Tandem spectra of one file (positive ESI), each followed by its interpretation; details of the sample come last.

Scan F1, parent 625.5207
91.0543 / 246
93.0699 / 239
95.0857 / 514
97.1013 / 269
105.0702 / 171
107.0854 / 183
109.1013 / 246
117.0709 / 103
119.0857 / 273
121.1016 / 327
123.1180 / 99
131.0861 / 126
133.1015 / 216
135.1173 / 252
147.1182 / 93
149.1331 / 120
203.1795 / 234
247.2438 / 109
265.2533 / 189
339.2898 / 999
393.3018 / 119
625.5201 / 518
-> Likely formula C41H70O5 ([M+H-H2O]+, ion C41H69O4+). tR 935 s.
Peaks:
  m/z 91.0543 C7H7+
  m/z 93.0699 C7H9+
  m/z 95.0857 C7H11+
  m/z 97.1013 C7H13+
  m/z 105.0702 C8H9+
  m/z 107.0854 C8H11+
  m/z 109.1013 C8H13+
  m/z 117.0709 C9H9+
  m/z 119.0857 C9H11+
  m/z 121.1016 C9H13+
  m/z 123.1180 C9H15+
  m/z 131.0861 C10H11+
  m/z 133.1015 C10H13+
  m/z 135.1173 C10H15+
  m/z 149.1331 C11H17+
  m/z 203.1795 C15H23+
  m/z 265.2533 C18H33O+
  m/z 339.2898 C21H39O3+
  m/z 393.3018 C24H41O4+
  m/z 625.5201 C41H69O4+ precursor

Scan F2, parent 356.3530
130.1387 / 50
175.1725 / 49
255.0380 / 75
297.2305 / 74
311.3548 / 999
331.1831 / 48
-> Ion formula C22H46NO2+; adduct and structure open. Likely class: Carboxylic acids and derivatives. tR 944 s.

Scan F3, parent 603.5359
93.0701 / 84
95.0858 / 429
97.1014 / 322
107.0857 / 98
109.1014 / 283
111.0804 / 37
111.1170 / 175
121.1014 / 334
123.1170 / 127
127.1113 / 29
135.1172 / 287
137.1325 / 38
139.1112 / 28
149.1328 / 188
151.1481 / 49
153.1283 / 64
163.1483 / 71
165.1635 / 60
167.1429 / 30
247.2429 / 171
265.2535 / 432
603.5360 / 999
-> Likely formula C39H72O5 ([M+H-H2O]+, ion C39H71O4+). Likely class: Glycerolipids. tR 949 s.
Peaks:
  m/z 93.0701 C7H9+
  m/z 95.0858 C7H11+
  m/z 97.1014 C7H13+
  m/z 107.0857 C8H11+
  m/z 109.1014 C8H13+
  m/z 111.0804 C7H11O+
  m/z 111.1170 C8H15+
  m/z 121.1014 C9H13+
  m/z 123.1170 C9H15+
  m/z 127.1113 C8H15O+
  m/z 135.1172 C10H15+
  m/z 137.1325 C10H17+
  m/z 139.1112 C9H15O+
  m/z 149.1328 C11H17+
  m/z 151.1481 C11H19+
  m/z 153.1283 C10H17O+
  m/z 163.1483 C12H19+
  m/z 165.1635 C12H21+
  m/z 167.1429 C11H19O+
  m/z 247.2429 C18H31+
  m/z 265.2535 C18H33O+
  m/z 603.5360 C39H71O4+ precursor

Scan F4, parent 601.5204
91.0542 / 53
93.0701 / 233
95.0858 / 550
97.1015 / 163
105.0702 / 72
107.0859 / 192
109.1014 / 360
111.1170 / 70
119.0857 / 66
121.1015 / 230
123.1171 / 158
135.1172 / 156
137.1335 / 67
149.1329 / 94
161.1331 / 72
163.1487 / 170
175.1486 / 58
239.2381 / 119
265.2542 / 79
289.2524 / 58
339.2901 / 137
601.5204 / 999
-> Likely formula C39H70O5 ([M+H-H2O]+, ion C39H69O4+). Likely class: Glycerolipids. tR 960 s.
Peaks:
  m/z 91.0542 C7H7+
  m/z 93.0701 C7H9+
  m/z 95.0858 C7H11+
  m/z 97.1015 C7H13+
  m/z 105.0702 C8H9+
  m/z 107.0859 C8H11+
  m/z 109.1014 C8H13+
  m/z 111.1170 C8H15+
  m/z 119.0857 C9H11+
  m/z 121.1015 C9H13+
  m/z 123.1171 C9H15+
  m/z 135.1172 C10H15+
  m/z 137.1335 C10H17+
  m/z 149.1329 C11H17+
  m/z 161.1331 C12H17+
  m/z 163.1487 C12H19+
  m/z 175.1486 C13H19+
  m/z 239.2381 C16H31O+
  m/z 289.2524 C20H33O+
  m/z 339.2901 C21H39O3+
  m/z 601.5204 C39H69O4+ precursor

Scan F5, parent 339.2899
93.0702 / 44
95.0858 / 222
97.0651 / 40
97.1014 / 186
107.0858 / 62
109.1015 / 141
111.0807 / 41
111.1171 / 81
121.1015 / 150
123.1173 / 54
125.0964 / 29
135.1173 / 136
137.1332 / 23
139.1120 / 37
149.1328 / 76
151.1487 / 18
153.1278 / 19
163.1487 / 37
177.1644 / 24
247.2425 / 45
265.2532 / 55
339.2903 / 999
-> Ion formula C21H39O3+; adduct and structure open. tR 975 s.
Peaks:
  m/z 93.0702 C7H9+
  m/z 95.0858 C7H11+
  m/z 97.0651 C6H9O+
  m/z 97.1014 C7H13+
  m/z 107.0858 C8H11+
  m/z 109.1015 C8H13+
  m/z 111.0807 C7H11O+
  m/z 111.1171 C8H15+
  m/z 121.1015 C9H13+
  m/z 123.1173 C9H15+
  m/z 125.0964 C8H13O+
  m/z 135.1173 C10H15+
  m/z 137.1332 C10H17+
  m/z 139.1120 C9H15O+
  m/z 149.1328 C11H17+
  m/z 151.1487 C11H19+
  m/z 153.1278 C10H17O+
  m/z 163.1487 C12H19+
  m/z 177.1644 C13H21+
  m/z 247.2425 C18H31+ (loss of C3H8O3)
  m/z 265.2532 C18H33O+ (loss of C3H6O2)
  m/z 339.2903 C21H39O3+ precursor

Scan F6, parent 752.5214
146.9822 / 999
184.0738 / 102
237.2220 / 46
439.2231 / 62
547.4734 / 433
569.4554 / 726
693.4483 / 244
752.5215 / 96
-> Likely formula C40H76NO8P ([M+Na]+, ion C40H76NNaO8P+). tR 1001 s.
Peaks:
  m/z 146.9822 C2H5NaO4P+
  m/z 237.2220 C16H29O+
  m/z 439.2231 C21H37NaO6P+
  m/z 547.4734 C35H63O4+
  m/z 693.4483 C37H67NaO8P+ (loss of C3H9N)
  m/z 752.5215 C40H76NNaO8P+ precursor

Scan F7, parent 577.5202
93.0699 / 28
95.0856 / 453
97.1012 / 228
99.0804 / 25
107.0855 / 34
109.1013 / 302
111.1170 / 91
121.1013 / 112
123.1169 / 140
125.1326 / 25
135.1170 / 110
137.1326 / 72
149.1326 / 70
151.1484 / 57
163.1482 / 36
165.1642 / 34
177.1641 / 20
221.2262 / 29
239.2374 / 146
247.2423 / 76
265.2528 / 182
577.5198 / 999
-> Ion formula C37H69O4+; adduct and structure open. Likely class: Glycerolipids. tR 1008 s.
Peaks:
  m/z 93.0699 C7H9+
  m/z 95.0856 C7H11+
  m/z 97.1012 C7H13+
  m/z 99.0804 C6H11O+
  m/z 107.0855 C8H11+
  m/z 109.1013 C8H13+
  m/z 111.1170 C8H15+
  m/z 121.1013 C9H13+
  m/z 123.1169 C9H15+
  m/z 125.1326 C9H17+
  m/z 135.1170 C10H15+
  m/z 137.1326 C10H17+
  m/z 149.1326 C11H17+
  m/z 151.1484 C11H19+
  m/z 163.1482 C12H19+
  m/z 165.1642 C12H21+
  m/z 177.1641 C13H21+
  m/z 221.2262 C16H29+
  m/z 239.2374 C16H31O+
  m/z 247.2423 C18H31+
  m/z 265.2528 C18H33O+
  m/z 577.5198 C37H69O4+ precursor

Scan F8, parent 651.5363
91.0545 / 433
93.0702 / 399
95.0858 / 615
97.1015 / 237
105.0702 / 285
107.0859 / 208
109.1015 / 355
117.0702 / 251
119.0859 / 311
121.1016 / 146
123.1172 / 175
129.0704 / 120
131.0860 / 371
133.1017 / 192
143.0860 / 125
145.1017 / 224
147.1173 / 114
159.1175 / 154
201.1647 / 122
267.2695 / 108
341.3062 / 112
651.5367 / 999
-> Likely formula C43H72O5 ([M+H-H2O]+, ion C43H71O4+). Likely class: Glycerolipids. tR 1011 s.
Peaks:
  m/z 91.0545 C7H7+
  m/z 93.0702 C7H9+
  m/z 95.0858 C7H11+
  m/z 97.1015 C7H13+
  m/z 105.0702 C8H9+
  m/z 107.0859 C8H11+
  m/z 109.1015 C8H13+
  m/z 117.0702 C9H9+
  m/z 119.0859 C9H11+
  m/z 121.1016 C9H13+
  m/z 123.1172 C9H15+
  m/z 129.0704 C10H9+
  m/z 131.0860 C10H11+
  m/z 133.1017 C10H13+
  m/z 143.0860 C11H11+
  m/z 145.1017 C11H13+
  m/z 147.1173 C11H15+
  m/z 159.1175 C12H15+
  m/z 201.1647 C15H21+
  m/z 267.2695 C18H35O+
  m/z 341.3062 C21H41O3+
  m/z 651.5367 C43H71O4+ precursor

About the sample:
Source: Homo sapiens
Instrument: LTQ Orbitrap Velos
Time: 48 h
Treatment: empty vector control (PLVX)
Strain: HEK293T
Material: cells
Data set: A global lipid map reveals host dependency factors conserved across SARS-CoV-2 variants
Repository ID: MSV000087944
